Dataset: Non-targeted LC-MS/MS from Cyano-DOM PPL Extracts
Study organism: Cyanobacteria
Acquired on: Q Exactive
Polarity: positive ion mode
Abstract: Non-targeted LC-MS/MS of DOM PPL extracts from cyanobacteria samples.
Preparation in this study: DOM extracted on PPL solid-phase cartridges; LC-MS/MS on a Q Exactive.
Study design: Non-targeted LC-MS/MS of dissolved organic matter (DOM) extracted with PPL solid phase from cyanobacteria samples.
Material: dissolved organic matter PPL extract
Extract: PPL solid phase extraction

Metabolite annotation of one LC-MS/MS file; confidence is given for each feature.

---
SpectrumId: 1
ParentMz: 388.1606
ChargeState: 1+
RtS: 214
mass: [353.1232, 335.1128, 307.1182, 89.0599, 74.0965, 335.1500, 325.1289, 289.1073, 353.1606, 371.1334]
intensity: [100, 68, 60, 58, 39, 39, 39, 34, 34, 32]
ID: Ion formula C17H26NO9+; adduct and structure open.
Assigned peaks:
89.0599: C4H9O2+
289.1073: C16H17O5+ (CH9NO4 lost)
307.1182: C16H19O6+ (CH7NO3 lost)
325.1289: C16H21O7+ (CH5NO2 lost)
335.1128: C17H19O7+ (2 H2O + NH3 lost)
353.1232: C17H21O8+ (H2O + NH3 lost)
371.1334: C17H23O9+ (NH3 lost)

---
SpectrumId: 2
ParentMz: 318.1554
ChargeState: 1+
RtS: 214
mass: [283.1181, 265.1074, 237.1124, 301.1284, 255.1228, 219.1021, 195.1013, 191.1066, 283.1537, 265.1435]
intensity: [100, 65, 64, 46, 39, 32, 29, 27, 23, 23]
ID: Ion formula C14H24NO7+; adduct and structure open. May be an in-source fragment.
Assigned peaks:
191.1066: C12H15O2+ (C2H9NO5 lost)
195.1013: C11H15O3+ (C3H9NO4 lost)
219.1021: C13H15O3+ (CH9NO4 lost)
237.1124: C13H17O4+ (CH7NO3 lost)
255.1228: C13H19O5+ (CH5NO2 lost)
265.1074: C14H17O5+ (2 H2O + NH3 lost)
283.1181: C14H19O6+ (H2O + NH3 lost)
301.1284: C14H21O7+ (NH3 lost)

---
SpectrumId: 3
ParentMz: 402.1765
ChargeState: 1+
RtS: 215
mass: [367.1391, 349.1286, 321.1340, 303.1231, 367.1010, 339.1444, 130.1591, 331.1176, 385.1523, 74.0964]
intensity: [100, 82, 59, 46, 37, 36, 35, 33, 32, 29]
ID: Ion formula C18H28NO9+; adduct and structure open.
Assigned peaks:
303.1231: C17H19O5+ (CH9NO4 lost)
321.1340: C17H21O6+ (CH7NO3 lost)
331.1176: C18H19O6+ (H9NO3 lost)
339.1444: C17H23O7+ (CH5NO2 lost)
349.1286: C18H21O7+ (2 H2O + NH3 lost)
367.1391: C18H23O8+ (H2O + NH3 lost)

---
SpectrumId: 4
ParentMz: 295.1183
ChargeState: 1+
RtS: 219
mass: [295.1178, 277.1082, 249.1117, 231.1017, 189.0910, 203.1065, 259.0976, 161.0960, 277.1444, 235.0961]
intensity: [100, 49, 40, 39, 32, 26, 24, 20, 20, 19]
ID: Ion formula C15H19O6+; adduct and structure open.
Assigned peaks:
161.0960: C11H13O+ (C4H6O5 lost)
189.0910: C12H13O2+ (C3H6O4 lost)
203.1065: C13H15O2+ (C2H4O4 lost)
231.1017: C14H15O3+ (CH2O2 + H2O lost)
235.0961: C13H15O4+ (C2H4O2 lost)
249.1117: C14H17O4+ (CH2O2 lost)
259.0976: C15H15O4+ (2 H2O lost)
277.1082: C15H17O5+ (H2O lost)
295.1178: C15H19O6+ (precursor)

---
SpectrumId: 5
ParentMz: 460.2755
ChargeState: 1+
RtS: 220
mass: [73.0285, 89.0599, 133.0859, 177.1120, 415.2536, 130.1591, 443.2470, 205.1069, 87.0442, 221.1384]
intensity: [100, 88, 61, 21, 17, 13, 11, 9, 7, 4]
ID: C19H42NO11+; most likely C19H38O11 as [M+NH4]+. No structure assigned.
Assigned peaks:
73.0285: C3H5O2+
87.0442: C4H7O2+
89.0599: C4H9O2+
133.0859: C6H13O3+
177.1120: C8H17O4+
205.1069: C9H17O5+
221.1384: C10H21O5+
415.2536: C18H39O10+ (CH3NO lost)
443.2470: C19H39O11+ (NH3 lost)
Possible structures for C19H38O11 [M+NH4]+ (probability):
0.21 O=COCCOCCOCCOCCOCCOCCOCCOCCOCCO (in silico)
0.79 none of these

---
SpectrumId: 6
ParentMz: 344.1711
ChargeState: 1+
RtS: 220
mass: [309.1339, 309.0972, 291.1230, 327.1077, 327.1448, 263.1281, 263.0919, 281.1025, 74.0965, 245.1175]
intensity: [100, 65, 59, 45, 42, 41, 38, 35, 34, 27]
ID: Ion formula C16H26NO7+; adduct and structure open.
Assigned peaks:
245.1175: C15H17O3+ (CH9NO4 lost)
263.0919: C14H15O5+ (C2H11NO2 lost)
263.1281: C15H19O4+ (CH7NO3 lost)
281.1025: C14H17O6+ (C2H9NO lost)
291.1230: C16H19O5+ (2 H2O + NH3 lost)
309.1339: C16H21O6+ (H2O + NH3 lost)
327.1448: C16H23O7+ (NH3 lost)

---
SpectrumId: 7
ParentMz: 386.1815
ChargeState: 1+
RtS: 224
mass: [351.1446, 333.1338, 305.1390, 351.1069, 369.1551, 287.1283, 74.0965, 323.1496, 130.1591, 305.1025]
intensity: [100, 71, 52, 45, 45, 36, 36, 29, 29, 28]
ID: Ion formula C18H28NO8+; adduct and structure open.
Assigned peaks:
287.1283: C17H19O4+ (CH9NO4 lost)
305.1025: C16H17O6+ (C2H11NO2 lost)
305.1390: C17H21O5+ (CH7NO3 lost)
323.1496: C17H23O6+ (CH5NO2 lost)
333.1338: C18H21O6+ (2 H2O + NH3 lost)
351.1446: C18H23O7+ (H2O + NH3 lost)
369.1551: C18H25O8+ (NH3 lost)

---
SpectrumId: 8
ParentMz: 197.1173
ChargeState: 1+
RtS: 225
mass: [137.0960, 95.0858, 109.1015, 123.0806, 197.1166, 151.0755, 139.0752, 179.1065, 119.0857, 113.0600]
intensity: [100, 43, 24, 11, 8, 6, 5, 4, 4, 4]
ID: Ion formula C11H17O3+; adduct and structure open.
Assigned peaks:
95.0858: C7H11+ (C4H6O3 lost)
109.1015: C8H13+ (C3H4O3 lost)
119.0857: C9H11+ (C2H6O3 lost)
123.0806: C8H11O+ (C3H6O2 lost)
137.0960: C9H13O+ (C2H4O2 lost)
139.0752: C8H11O2+ (C3H6O lost)
151.0755: C9H11O2+ (C2H6O lost)
179.1065: C11H15O2+ (H2O lost)
197.1166: C11H17O3+ (precursor)

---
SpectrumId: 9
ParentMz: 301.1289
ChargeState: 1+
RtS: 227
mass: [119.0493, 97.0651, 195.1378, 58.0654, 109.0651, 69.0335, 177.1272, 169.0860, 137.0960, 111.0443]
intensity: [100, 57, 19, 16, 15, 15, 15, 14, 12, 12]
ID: Ion formula C14H21O7+; adduct and structure open.
Assigned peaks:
69.0335: C4H5O+
97.0651: C6H9O+
109.0651: C7H9O+ (C7H12O6 lost)
111.0443: C6H7O2+ (C8H14O5 lost)
119.0493: C8H7O+ (C6H14O6 lost)
137.0960: C9H13O+ (C5H8O6 lost)
169.0860: C9H13O3+ (C5H8O4 lost)
177.1272: C12H17O+ (C2H4O6 lost)
195.1378: C12H19O2+ (C2H2O5 lost)

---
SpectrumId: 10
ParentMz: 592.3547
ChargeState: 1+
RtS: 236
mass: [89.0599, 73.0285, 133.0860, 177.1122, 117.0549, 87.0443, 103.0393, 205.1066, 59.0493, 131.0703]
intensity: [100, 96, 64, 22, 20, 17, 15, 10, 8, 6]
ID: C25H54NO14+; most likely C25H50O14 as [M+NH4]+. No structure assigned.
Assigned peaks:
59.0493: C3H7O+
73.0285: C3H5O2+
87.0443: C4H7O2+
89.0599: C4H9O2+
103.0393: C4H7O3+
117.0549: C5H9O3+
131.0703: C6H11O3+
133.0860: C6H13O3+
177.1122: C8H17O4+
205.1066: C9H17O5+
Possible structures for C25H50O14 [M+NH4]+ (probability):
0.19 O=COCCOCCOCCOCCOCCOCCOCCOCCOCCOCCOCCOCCO (in silico)
0.05 COC(=O)COCCOCCOCCOCCOCCOCCOCCOCCOCCOCCOCCO
0.04 O=C(O)CCOCCOCCOCCOCCOCCOCCOCCOCCOCCOCCOCCO
0.72 none of these

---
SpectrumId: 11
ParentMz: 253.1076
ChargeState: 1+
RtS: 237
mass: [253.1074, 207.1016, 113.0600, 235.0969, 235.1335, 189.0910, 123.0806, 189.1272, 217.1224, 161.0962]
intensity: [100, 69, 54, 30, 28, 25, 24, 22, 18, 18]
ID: C13H17O5+; most likely C13H16O5 as [M+H]+. No structure assigned.
Assigned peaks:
113.0600: C6H9O2+ (C7H8O3 lost)
123.0806: C8H11O+ (C5H6O4 lost)
161.0962: C11H13O+ (C2H4O4 lost)
189.0910: C12H13O2+ (CH2O2 + H2O lost)
207.1016: C12H15O3+ (CH2O2 lost)
235.0969: C13H15O4+ (H2O lost)
253.1074: C13H17O5+ (precursor)

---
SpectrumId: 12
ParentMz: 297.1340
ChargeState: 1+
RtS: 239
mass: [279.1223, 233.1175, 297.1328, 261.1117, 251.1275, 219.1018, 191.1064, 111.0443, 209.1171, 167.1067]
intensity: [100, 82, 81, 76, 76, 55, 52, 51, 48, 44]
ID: Ion formula C15H21O6+; adduct and structure open.
Assigned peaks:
111.0443: C6H7O2+ (C9H14O4 lost)
167.1067: C10H15O2+ (C5H6O4 lost)
191.1064: C12H15O2+ (C3H6O4 lost)
209.1171: C12H17O3+ (C3H4O3 lost)
219.1018: C13H15O3+ (C2H6O3 lost)
233.1175: C14H17O3+ (CH2O2 + H2O lost)
251.1275: C14H19O4+ (CH2O2 lost)
261.1117: C15H17O4+ (2 H2O lost)
279.1223: C15H19O5+ (H2O lost)
297.1328: C15H21O6+ (precursor)

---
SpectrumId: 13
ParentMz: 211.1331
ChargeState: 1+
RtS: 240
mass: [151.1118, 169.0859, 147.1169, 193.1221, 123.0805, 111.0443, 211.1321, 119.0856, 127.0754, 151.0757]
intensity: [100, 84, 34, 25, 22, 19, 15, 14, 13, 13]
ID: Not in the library, but it fragments like Methyl jasmonate (CCC=CCC1C(=O)CCC1CC(=O)OC) offset by -14.0157 = -CH2. That gives C12H18O3 ([M+H]+). Treat the relationship as a lead only.
Assigned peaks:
119.0856: C9H11+ (C3H8O3 lost)
123.0805: C8H11O+ (C4H8O2 lost)
147.1169: C11H15+ (CH2O2 + H2O lost)
151.0757: C9H11O2+ (C3H8O lost)
151.1118: C10H15O+ (C2H4O2 lost)
169.0859: C9H13O3+ (C3H6 lost)
193.1221: C12H17O2+ (H2O lost)
211.1321: C12H19O3+ (precursor)

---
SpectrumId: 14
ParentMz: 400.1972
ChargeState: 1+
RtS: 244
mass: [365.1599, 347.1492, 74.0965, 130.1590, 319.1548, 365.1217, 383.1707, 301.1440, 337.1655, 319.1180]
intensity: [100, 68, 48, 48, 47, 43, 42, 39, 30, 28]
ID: Ion formula C19H30NO8+; adduct and structure open.
Assigned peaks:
301.1440: C18H21O4+ (CH9NO4 lost)
319.1180: C17H19O6+ (C2H11NO2 lost)
319.1548: C18H23O5+ (CH7NO3 lost)
337.1655: C18H25O6+ (CH5NO2 lost)
347.1492: C19H23O6+ (2 H2O + NH3 lost)
365.1599: C19H25O7+ (H2O + NH3 lost)
383.1707: C19H27O8+ (NH3 lost)

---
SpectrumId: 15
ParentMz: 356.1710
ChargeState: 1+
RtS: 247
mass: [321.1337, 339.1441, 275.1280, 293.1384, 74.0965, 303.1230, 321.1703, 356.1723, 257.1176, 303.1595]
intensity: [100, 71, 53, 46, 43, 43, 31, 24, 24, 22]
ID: Ion formula C17H26NO7+; adduct and structure open.
Assigned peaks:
257.1176: C16H17O3+ (CH9NO4 lost)
275.1280: C16H19O4+ (CH7NO3 lost)
293.1384: C16H21O5+ (CH5NO2 lost)
303.1230: C17H19O5+ (2 H2O + NH3 lost)
321.1337: C17H21O6+ (H2O + NH3 lost)
339.1441: C17H23O7+ (NH3 lost)
356.1723: C17H26NO7+ (precursor)

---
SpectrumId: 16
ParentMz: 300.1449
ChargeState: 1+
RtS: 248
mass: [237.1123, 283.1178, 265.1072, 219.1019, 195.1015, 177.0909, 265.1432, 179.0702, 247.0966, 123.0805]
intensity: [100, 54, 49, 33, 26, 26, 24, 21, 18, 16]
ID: C14H22NO6+; most likely C14H18O6 as [M+NH4]+. No structure assigned.
Assigned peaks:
123.0805: C8H11O+ (C6H11NO5 lost)
177.0909: C11H13O2+ (C3H9NO4 lost)
179.0702: C10H11O3+ (C4H11NO3 lost)
195.1015: C11H15O3+ (C3H7NO3 lost)
219.1019: C13H15O3+ (CH7NO3 lost)
237.1123: C13H17O4+ (CH5NO2 lost)
247.0966: C14H15O4+ (2 H2O + NH3 lost)
265.1072: C14H17O5+ (H2O + NH3 lost)
283.1178: C14H19O6+ (NH3 lost)

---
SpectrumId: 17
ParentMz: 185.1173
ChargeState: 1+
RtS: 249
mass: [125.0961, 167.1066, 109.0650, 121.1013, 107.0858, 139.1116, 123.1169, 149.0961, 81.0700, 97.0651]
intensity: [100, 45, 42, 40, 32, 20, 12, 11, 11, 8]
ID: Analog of Loliolide (CC1(C)CC(O)CC2(C)OC(=O)C=C12); mass difference -12.0000, -C. Formula C10H16O3, [M+H]+. Treat the relationship as a lead only.
Assigned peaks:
81.0700: C6H9+ (C4H8O3 lost)
97.0651: C6H9O+ (C4H8O2 lost)
107.0858: C8H11+ (C2H6O3 lost)
109.0650: C7H9O+ (C3H8O2 lost)
121.1013: C9H13+ (CH2O2 + H2O lost)
123.1169: C9H15+ (CH2O3 lost)
125.0961: C8H13O+ (C2H4O2 lost)
139.1116: C9H15O+ (CH2O2 lost)
149.0961: C10H13O+ (2 H2O lost)
167.1066: C10H15O2+ (H2O lost)

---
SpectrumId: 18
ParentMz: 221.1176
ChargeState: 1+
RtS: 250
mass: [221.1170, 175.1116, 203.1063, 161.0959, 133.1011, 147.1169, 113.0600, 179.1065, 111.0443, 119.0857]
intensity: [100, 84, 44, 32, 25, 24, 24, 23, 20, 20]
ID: Level 3: related to the [M+H-H2O]+ ion of artemisinin, CC1CCC2C(C)C(=O)OC3OC4(C)CCC1C32OO4, with -C2H4O (-44.0262 Da). Ion formula C13H17O3+. The scaffold is a hypothesis.
Assigned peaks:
113.0600: C6H9O2+ (C7H8O lost)
119.0857: C9H11+ (C4H6O3 lost)
133.1011: C10H13+ (C3H4O3 lost)
147.1169: C11H15+ (C2H2O3 lost)
161.0959: C11H13O+ (C2H4O2 lost)
175.1116: C12H15O+ (CH2O2 lost)
179.1065: C11H15O2+ (C2H2O lost)
203.1063: C13H15O2+ (H2O lost)
221.1170: C13H17O3+ (precursor)

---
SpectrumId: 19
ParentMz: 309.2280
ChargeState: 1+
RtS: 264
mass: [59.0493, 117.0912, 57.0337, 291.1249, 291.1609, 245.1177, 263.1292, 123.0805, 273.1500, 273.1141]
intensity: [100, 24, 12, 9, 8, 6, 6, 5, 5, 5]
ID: C15H33O6+; most likely C15H32O6 as [M+H]+. No structure assigned.
Assigned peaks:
57.0337: C3H5O+
59.0493: C3H7O+
117.0912: C6H13O2+ (C9H20O4 lost)
123.0805: C8H11O+ (C7H22O5 lost)
Possible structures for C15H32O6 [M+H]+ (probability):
0.30 PPG (5), CC(O)COC(C)COC(C)COC(C)COC(C)CO
0.04 CC(O)COCC(C)OC(C)COCC(C)OC(C)CO
0.04 CC(O)COC(C)COCC(C)OCC(C)OCC(C)O
0.62 none of these

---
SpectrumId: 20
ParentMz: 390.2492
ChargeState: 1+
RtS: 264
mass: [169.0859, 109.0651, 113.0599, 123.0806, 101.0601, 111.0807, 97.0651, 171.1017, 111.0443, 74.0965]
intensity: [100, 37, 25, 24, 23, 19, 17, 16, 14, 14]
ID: C19H36NO7+; most likely C19H32O7 as [M+NH4]+. No structure assigned.
Assigned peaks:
97.0651: C6H9O+
101.0601: C5H9O2+
109.0651: C7H9O+
111.0443: C6H7O2+
111.0807: C7H11O+
113.0599: C6H9O2+
123.0806: C8H11O+
169.0859: C9H13O3+
171.1017: C9H15O3+

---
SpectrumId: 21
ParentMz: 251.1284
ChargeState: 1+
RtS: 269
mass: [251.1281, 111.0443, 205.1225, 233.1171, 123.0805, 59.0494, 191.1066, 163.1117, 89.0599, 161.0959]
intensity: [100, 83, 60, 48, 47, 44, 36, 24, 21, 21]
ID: Ion formula C14H19O4+; adduct and structure open.
Assigned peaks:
59.0494: C3H7O+ (C11H12O3 lost)
111.0443: C6H7O2+ (C8H12O2 lost)
123.0805: C8H11O+ (C6H8O3 lost)
161.0959: C11H13O+ (C3H6O3 lost)
163.1117: C11H15O+ (C3H4O3 lost)
191.1066: C12H15O2+ (C2H4O2 lost)
205.1225: C13H17O2+ (CH2O2 lost)
233.1171: C14H17O3+ (H2O lost)
251.1281: C14H19O4+ (precursor)

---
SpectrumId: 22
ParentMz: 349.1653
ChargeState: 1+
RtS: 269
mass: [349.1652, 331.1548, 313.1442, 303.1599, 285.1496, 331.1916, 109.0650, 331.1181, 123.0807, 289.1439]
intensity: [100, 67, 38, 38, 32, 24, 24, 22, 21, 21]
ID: Ion formula C19H25O6+; adduct and structure open.
Assigned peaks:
109.0650: C7H9O+
123.0807: C8H11O+
285.1496: C18H21O3+ (CH2O2 + H2O lost)
289.1439: C17H21O4+ (C2H4O2 lost)
303.1599: C18H23O4+ (CH2O2 lost)
313.1442: C19H21O4+ (2 H2O lost)
331.1548: C19H23O5+ (H2O lost)
349.1652: C19H25O6+ (precursor)

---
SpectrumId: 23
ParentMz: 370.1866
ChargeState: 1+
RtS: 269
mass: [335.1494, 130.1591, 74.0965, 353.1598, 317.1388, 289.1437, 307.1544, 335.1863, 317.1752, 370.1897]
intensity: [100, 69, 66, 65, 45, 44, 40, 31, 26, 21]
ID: Ion formula C18H28NO7+; adduct and structure open.
Assigned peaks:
289.1437: C17H21O4+ (CH7NO3 lost)
307.1544: C17H23O5+ (CH5NO2 lost)
317.1388: C18H21O5+ (2 H2O + NH3 lost)
335.1494: C18H23O6+ (H2O + NH3 lost)
353.1598: C18H25O7+ (NH3 lost)
370.1897: C18H28NO7+ (precursor)

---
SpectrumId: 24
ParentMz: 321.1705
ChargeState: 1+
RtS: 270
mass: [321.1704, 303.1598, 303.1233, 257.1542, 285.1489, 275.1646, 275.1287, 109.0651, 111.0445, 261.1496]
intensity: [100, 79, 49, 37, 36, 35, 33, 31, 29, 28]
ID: Ion formula C18H25O5+; adduct and structure open.
Assigned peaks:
109.0651: C7H9O+
111.0445: C6H7O2+
257.1542: C17H21O2+ (CH2O2 + H2O lost)
261.1496: C16H21O3+ (C2H4O2 lost)
275.1287: C16H19O4+ (C2H6O lost)
275.1646: C17H23O3+ (CH2O2 lost)
285.1489: C18H21O3+ (2 H2O lost)
303.1598: C18H23O4+ (H2O lost)
321.1704: C18H25O5+ (precursor)

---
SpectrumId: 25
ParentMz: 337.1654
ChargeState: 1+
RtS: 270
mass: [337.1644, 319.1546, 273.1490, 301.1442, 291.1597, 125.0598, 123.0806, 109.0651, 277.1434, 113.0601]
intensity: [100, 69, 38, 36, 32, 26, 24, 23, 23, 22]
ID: Ion formula C18H25O6+; adduct and structure open.
Assigned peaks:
109.0651: C7H9O+
113.0601: C6H9O2+
123.0806: C8H11O+
125.0598: C7H9O2+
273.1490: C17H21O3+ (CH2O2 + H2O lost)
277.1434: C16H21O4+ (C2H4O2 lost)
291.1597: C17H23O4+ (CH2O2 lost)
301.1442: C18H21O4+ (2 H2O lost)
319.1546: C18H23O5+ (H2O lost)
337.1644: C18H25O6+ (precursor)

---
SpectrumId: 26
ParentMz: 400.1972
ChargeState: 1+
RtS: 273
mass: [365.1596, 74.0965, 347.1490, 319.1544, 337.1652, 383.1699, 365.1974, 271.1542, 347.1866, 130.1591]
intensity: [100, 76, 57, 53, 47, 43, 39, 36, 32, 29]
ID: Ion formula C19H30NO8+; adduct and structure open.
Assigned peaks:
271.1542: C14H23O5+ (C5H7NO3 lost)
319.1544: C18H23O5+ (CH7NO3 lost)
337.1652: C18H25O6+ (CH5NO2 lost)
347.1490: C19H23O6+ (2 H2O + NH3 lost)
365.1596: C19H25O7+ (H2O + NH3 lost)
383.1699: C19H27O8+ (NH3 lost)

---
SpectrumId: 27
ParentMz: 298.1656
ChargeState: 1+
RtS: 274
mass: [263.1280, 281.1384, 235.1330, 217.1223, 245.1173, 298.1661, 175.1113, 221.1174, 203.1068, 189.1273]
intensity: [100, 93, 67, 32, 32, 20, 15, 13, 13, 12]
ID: Ion formula C15H24NO5+; adduct and structure open.
Assigned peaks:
175.1113: C12H15O+ (C3H9NO4 lost)
189.1273: C13H17O+ (C2H7NO4 lost)
203.1068: C13H15O2+ (C2H9NO3 lost)
217.1223: C14H17O2+ (CH7NO3 lost)
221.1174: C13H17O3+ (C2H7NO2 lost)
235.1330: C14H19O3+ (CH5NO2 lost)
245.1173: C15H17O3+ (2 H2O + NH3 lost)
263.1280: C15H19O4+ (H2O + NH3 lost)
281.1384: C15H21O5+ (NH3 lost)
298.1661: C15H24NO5+ (precursor)

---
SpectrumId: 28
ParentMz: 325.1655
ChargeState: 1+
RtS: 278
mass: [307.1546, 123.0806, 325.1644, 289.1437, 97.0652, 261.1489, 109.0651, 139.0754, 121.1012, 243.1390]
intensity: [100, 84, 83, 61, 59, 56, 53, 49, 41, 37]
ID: Precursor ion composition C17H25O6+; no structure assigned.
Assigned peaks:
97.0652: C6H9O+
109.0651: C7H9O+
121.1012: C9H13+
123.0806: C8H11O+
139.0754: C8H11O2+ (C9H14O4 lost)
243.1390: C16H19O2+ (CH6O4 lost)
261.1489: C16H21O3+ (CH2O2 + H2O lost)
289.1437: C17H21O4+ (2 H2O lost)
307.1546: C17H23O5+ (H2O lost)
325.1644: C17H25O6+ (precursor)

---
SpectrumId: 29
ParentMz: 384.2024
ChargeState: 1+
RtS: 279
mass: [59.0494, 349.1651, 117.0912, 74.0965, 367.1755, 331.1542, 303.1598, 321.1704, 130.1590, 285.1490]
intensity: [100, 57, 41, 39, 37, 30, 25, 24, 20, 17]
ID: Ion formula C19H30NO7+; adduct and structure open.
Assigned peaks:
59.0494: C3H7O+
117.0912: C6H13O2+
285.1490: C18H21O3+ (CH9NO4 lost)
303.1598: C18H23O4+ (CH7NO3 lost)
321.1704: C18H25O5+ (CH5NO2 lost)
331.1542: C19H23O5+ (2 H2O + NH3 lost)
349.1651: C19H25O6+ (H2O + NH3 lost)
367.1755: C19H27O7+ (NH3 lost)

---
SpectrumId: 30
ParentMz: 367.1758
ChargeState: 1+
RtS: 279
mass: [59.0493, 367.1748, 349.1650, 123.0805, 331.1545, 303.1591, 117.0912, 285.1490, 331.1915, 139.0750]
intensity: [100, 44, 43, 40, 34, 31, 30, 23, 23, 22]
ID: C19H27O7+; most likely C19H26O7 as [M+H]+. No structure assigned.
Assigned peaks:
59.0493: C3H7O+
117.0912: C6H13O2+
123.0805: C8H11O+
139.0750: C8H11O2+
285.1490: C18H21O3+ (CH6O4 lost)
303.1591: C18H23O4+ (CH2O2 + H2O lost)
331.1545: C19H23O5+ (2 H2O lost)
349.1650: C19H25O6+ (H2O lost)
367.1748: C19H27O7+ (precursor)
Possible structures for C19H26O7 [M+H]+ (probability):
0.06 CC1CC2OC(=O)C3(C)C2C(CC2(C)OC1=CC2=O)OC3(O)C(C)(C)O (in silico)
0.06 CC1=C2C(=O)C(O)C3(C)C4C(=O)OC(C4C)C(O)C3C2(C)C(O)C(O)C1
0.05 Longilactone, CC1=CC(=O)C(O)C2(C)C1C(O)C1OC(=O)C3C(C)C(O)C(O)C2C13C
0.03 CC1C2=CC(=O)C(C)(CC3OC(O)(C(C)C)C4(C)C(=O)OC(C1O)C34)O2
0.80 none of these

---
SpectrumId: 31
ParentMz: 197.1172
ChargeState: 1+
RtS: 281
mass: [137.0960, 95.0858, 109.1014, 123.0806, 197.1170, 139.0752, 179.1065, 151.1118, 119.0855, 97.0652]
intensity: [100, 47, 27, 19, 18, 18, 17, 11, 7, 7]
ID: Ion formula C11H17O3+; adduct and structure open.
Assigned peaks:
95.0858: C7H11+ (C4H6O3 lost)
97.0652: C6H9O+ (C5H8O2 lost)
109.1014: C8H13+ (C3H4O3 lost)
119.0855: C9H11+ (C2H6O3 lost)
123.0806: C8H11O+ (C3H6O2 lost)
137.0960: C9H13O+ (C2H4O2 lost)
139.0752: C8H11O2+ (C3H6O lost)
151.1118: C10H15O+ (CH2O2 lost)
179.1065: C11H15O2+ (H2O lost)
197.1170: C11H17O3+ (precursor)

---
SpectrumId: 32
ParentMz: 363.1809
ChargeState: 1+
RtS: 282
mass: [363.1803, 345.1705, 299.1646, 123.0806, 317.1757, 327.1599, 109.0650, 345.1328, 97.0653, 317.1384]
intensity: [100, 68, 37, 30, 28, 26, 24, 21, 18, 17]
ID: Ion formula C20H27O6+; adduct and structure open.
Assigned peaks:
97.0653: C6H9O+
109.0650: C7H9O+
123.0806: C8H11O+
299.1646: C19H23O3+ (CH2O2 + H2O lost)
317.1384: C18H21O5+ (C2H6O lost)
317.1757: C19H25O4+ (CH2O2 lost)
327.1599: C20H23O4+ (2 H2O lost)
345.1705: C20H25O5+ (H2O lost)
363.1803: C20H27O6+ (precursor)

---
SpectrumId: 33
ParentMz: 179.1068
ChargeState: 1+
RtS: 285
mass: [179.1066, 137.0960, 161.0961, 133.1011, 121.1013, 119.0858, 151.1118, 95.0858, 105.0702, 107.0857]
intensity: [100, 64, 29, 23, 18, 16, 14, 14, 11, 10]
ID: Ion formula C11H15O2+; adduct and structure open. May be an in-source fragment of 31.
Assigned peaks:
95.0858: C7H11+ (C4H4O2 lost)
105.0702: C8H9+ (C3H6O2 lost)
107.0857: C8H11+ (C3H4O2 lost)
119.0858: C9H11+ (C2H4O2 lost)
121.1013: C9H13+ (C2H2O2 lost)
133.1011: C10H13+ (CH2O2 lost)
137.0960: C9H13O+ (C2H2O lost)
151.1118: C10H15O+ (CO lost)
161.0961: C11H13O+ (H2O lost)
179.1066: C11H15O2+ (precursor)

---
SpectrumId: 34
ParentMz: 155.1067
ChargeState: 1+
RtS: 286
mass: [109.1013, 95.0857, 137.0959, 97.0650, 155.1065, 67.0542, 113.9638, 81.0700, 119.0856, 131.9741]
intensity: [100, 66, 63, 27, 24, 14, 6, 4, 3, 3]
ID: Ion formula C9H15O2+; adduct and structure open.
Assigned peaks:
67.0542: C5H7+ (C4H8O2 lost)
95.0857: C7H11+ (C2H4O2 lost)
97.0650: C6H9O+ (C3H6O lost)
109.1013: C8H13+ (CH2O2 lost)
137.0959: C9H13O+ (H2O lost)
155.1065: C9H15O2+ (precursor)

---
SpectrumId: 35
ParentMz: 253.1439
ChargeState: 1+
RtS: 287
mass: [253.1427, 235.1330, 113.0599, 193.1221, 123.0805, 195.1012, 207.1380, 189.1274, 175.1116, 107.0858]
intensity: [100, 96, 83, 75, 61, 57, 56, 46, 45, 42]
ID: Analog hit: artemisinin | CC1CCC2C(C)C(=O)OC3OC4(C)CCC1C32OO4 | [M+H-H2O]+ | delta -12.0000 | -C. That gives C14H21O4+. The link is tentative.
Assigned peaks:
107.0858: C8H11+ (C6H10O4 lost)
113.0599: C6H9O2+ (C8H12O2 lost)
123.0805: C8H11O+ (C6H10O3 lost)
175.1116: C12H15O+ (C2H6O3 lost)
189.1274: C13H17O+ (CH2O2 + H2O lost)
193.1221: C12H17O2+ (C2H4O2 lost)
195.1012: C11H15O3+ (C3H6O lost)
207.1380: C13H19O2+ (CH2O2 lost)
235.1330: C14H19O3+ (H2O lost)
253.1427: C14H21O4+ (precursor)

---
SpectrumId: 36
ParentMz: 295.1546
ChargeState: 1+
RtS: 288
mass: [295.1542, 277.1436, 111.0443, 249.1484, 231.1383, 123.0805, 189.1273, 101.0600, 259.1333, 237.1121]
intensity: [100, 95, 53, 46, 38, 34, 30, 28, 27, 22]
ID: Tentative composition C16H23O5+.
Assigned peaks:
101.0600: C5H9O2+ (C11H14O3 lost)
111.0443: C6H7O2+ (C10H16O3 lost)
123.0805: C8H11O+ (C8H12O4 lost)
189.1273: C13H17O+ (C3H6O4 lost)
231.1383: C15H19O2+ (CH2O2 + H2O lost)
237.1121: C13H17O4+ (C3H6O lost)
249.1484: C15H21O3+ (CH2O2 lost)
259.1333: C16H19O3+ (2 H2O lost)
277.1436: C16H21O4+ (H2O lost)
295.1542: C16H23O5+ (precursor)

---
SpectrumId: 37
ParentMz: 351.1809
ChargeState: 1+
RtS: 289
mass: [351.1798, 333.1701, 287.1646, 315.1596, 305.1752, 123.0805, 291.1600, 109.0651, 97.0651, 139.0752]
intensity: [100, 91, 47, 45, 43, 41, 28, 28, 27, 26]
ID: Ion formula C19H27O6+; adduct and structure open.
Assigned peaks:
97.0651: C6H9O+
109.0651: C7H9O+
123.0805: C8H11O+
139.0752: C8H11O2+
287.1646: C18H23O3+ (CH2O2 + H2O lost)
291.1600: C17H23O4+ (C2H4O2 lost)
305.1752: C18H25O4+ (CH2O2 lost)
315.1596: C19H23O4+ (2 H2O lost)
333.1701: C19H25O5+ (H2O lost)
351.1798: C19H27O6+ (precursor)

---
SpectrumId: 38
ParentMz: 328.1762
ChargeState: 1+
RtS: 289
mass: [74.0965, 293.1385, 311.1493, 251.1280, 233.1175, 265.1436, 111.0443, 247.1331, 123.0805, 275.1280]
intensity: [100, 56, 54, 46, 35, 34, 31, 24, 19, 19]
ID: Ion formula C16H26NO6+; adduct and structure open.
Assigned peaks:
111.0443: C6H7O2+
123.0805: C8H11O+
233.1175: C14H17O3+ (C2H9NO3 lost)
247.1331: C15H19O3+ (CH7NO3 lost)
251.1280: C14H19O4+ (C2H7NO2 lost)
265.1436: C15H21O4+ (CH5NO2 lost)
275.1280: C16H19O4+ (2 H2O + NH3 lost)
293.1385: C16H21O5+ (H2O + NH3 lost)
311.1493: C16H23O6+ (NH3 lost)
